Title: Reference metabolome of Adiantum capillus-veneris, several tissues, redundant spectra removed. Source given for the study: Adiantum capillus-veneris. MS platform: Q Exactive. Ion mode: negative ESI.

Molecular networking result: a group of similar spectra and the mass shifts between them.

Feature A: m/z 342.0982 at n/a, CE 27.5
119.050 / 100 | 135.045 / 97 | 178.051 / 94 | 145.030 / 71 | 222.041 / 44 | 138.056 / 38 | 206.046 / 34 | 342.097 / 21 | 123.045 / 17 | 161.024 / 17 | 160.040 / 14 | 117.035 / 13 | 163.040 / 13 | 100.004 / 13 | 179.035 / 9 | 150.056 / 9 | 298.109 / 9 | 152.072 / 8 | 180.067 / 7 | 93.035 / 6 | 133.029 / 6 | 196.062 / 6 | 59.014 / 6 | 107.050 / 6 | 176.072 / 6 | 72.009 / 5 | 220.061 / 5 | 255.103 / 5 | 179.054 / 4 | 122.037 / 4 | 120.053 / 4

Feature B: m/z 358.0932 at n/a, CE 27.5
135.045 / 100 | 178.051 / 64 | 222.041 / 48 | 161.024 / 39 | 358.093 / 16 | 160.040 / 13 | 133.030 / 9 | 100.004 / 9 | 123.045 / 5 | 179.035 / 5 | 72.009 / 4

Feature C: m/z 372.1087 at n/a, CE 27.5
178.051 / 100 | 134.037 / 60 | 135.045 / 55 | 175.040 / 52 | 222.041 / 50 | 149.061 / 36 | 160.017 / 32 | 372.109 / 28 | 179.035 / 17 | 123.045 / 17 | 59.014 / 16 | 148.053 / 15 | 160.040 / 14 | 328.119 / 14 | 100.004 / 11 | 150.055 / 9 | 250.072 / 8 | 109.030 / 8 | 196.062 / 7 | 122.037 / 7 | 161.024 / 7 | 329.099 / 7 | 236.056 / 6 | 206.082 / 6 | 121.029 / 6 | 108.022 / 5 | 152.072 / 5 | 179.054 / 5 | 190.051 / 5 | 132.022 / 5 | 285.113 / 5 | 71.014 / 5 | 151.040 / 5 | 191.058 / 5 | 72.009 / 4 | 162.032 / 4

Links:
B vs A: delta m/z 15.995, +O
C vs B: delta m/z 14.016, +CH2

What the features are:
B: [M-H]- of Clovamide (C18H17NO7); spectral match. O=C(C=Cc1ccc(O)c(O)c1)NC(Cc1ccc(O)c(O)c1)C(=O)O Could also be 3-(3,4-dihydroxyphenyl)-2-[[(E)-3-(3,4-dihydroxyphenyl)prop-2-enoyl]amino]propanoic acid (O=C(CCc1ccc(O)c(O)c1)N=C(Cc1ccc(O)c(O)c1)C(=O)O). Belongs to Organic acids and derivatives / Carboxylic acids and derivatives.
A: Composition C18H16NO6-; not identified further.
C: Composition C19H18NO7-; not identified further.
